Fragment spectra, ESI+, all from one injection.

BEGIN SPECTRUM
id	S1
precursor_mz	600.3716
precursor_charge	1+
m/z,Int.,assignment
56.0499,129,C3H6N+
70.0652,406,C4H8N+
82.0653,27,
84.0809,999,C5H10N+
86.0965,61,C5H12N+
92.0045,75,
129.1021,95,C6H13N2O+
152.1435,34,
167.1183,42,C9H15N2O+
187.1078,65,C8H15N2O3+
197.1654,39,
600.3717,606,C27H50N7O8+ (precursor)
END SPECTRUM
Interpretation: The ion is C27H50N7O8+. Likely class: Carboxylic acids and derivatives. tR 913 s. CE 53.

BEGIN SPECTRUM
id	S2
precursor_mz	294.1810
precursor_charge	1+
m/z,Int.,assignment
56.0499,163,C3H6N+
67.0543,27,
84.0809,999,C5H10N+
92.0027,24,
93.0700,21,
95.0493,39,
103.0544,130,C8H7+ loss of C7H17N3O3
120.0808,196,C8H10N+ loss of C7H14N2O3
129.1022,94,C6H13N2O+ loss of C9H11NO2
130.0860,48,C6H12NO2+ loss of C9H12N2O
137.9834,23,
147.1131,31,
171.1390,29,
294.1813,388,C15H24N3O3+ (precursor)
END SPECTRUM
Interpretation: The ion is C15H24N3O3+. Likely class: Carboxylic acids and derivatives. tR 907 s. CE 53.

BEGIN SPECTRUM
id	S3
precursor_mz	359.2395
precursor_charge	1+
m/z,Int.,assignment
60.0559,36,
70.0653,999,C4H8N+
71.0493,40,C4H7O+
86.0965,70,C5H12N+
92.0034,22,
112.0873,100,C5H10N3+
225.1708,40,C11H21N4O+ loss of C4H10N2O3
359.2402,553,C15H31N6O4+ (precursor)
END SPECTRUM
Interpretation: C15H31N6O4+; most likely C15H30N6O4 as [M+H]+. No structure assigned. tR 881 s. CE 53.
Chance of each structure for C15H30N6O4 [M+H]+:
Arg-Ile-Ala, CCC(C)C(NC(=O)C(N)CCCN=C(N)N)C(=O)NC(C)C(=O)O, p=0.07
Arg-Leu-Ala, CC(C)CC(NC(=O)C(N)CCCN=C(N)N)C(=O)NC(C)C(=O)O, p=0.04
none of these, p=0.89

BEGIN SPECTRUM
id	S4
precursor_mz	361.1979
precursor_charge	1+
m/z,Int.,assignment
56.0498,52,C3H6N+
60.0560,157,
70.0653,686,C4H8N+
72.0809,69,C4H10N+
74.0600,61,C3H8NO+
84.0809,184,C5H10N+
86.0965,91,C5H12N+
101.0711,53,C4H9N2O+
115.0543,207,C9H7+
116.0708,84,C5H10NO2+
117.0575,261,C8H7N+•
130.0652,282,C9H8N+
130.0861,47,C6H12NO2+
130.0969,41,C5H12N3O+
132.0810,343,C9H10N+
142.0654,71,C10H8N+
158.0933,39,C6H12N3O2+
159.0917,300,C10H11N2+
170.0599,59,C11H8NO+ loss of C6H17N5O2
175.1193,141,C6H15N4O2+ loss of C11H10N2O
187.1444,61,C9H19N2O2+ loss of C8H6N4O
361.1981,999,C17H25N6O3+ (precursor)
END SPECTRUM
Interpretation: C17H25N6O3+; most likely C17H24N6O3 as [M+H]+. No structure assigned. Likely class: Carboxylic acids and derivatives. tR 913 s. CE 53.
Chance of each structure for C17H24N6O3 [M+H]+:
tryptophylarginine, NC(N)=NCCCC(NC(=O)C(N)Cc1c[nH]c2ccccc12)C(=O)O, p=0.48
N=C(N)NCCCC(N)C(=O)NC(Cc1c[nH]c2ccccc12)C(=O)O, p=0.06
none of these, p=0.46

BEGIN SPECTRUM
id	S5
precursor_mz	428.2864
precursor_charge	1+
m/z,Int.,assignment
70.0653,999,C4H8N+
84.0809,285,C5H10N+
86.0965,265,C5H12N+
129.1024,66,C6H13N2O+
130.0864,75,C6H12NO2+
147.1129,94,C6H15N2O2+
157.1338,21,
244.1657,54,C11H22N3O3+ loss of C9H16N2O2
428.2873,653,C20H38N5O5+ (precursor)
END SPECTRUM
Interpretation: C20H38N5O5+; most likely C20H37N5O5 as [M+H]+. No structure assigned. Likely class: Polypeptides. tR 884 s. CE 53.

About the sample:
Species: Mus musculus
Mass spectrometer: Thermo Q Exactive Orbitrap
Study design: Tests whether hypothalamic signalling changes the gut environment. Male mice received intracerebroventricular leptin or saline, and duodenal content was profiled by metabolomics four hours later.
Material: duodenum intestinal content
This injection: chromatography: HILIC; Merck SeQuant ZIC-HILIC (150 x 2.1 mm, 5 µm)
Title: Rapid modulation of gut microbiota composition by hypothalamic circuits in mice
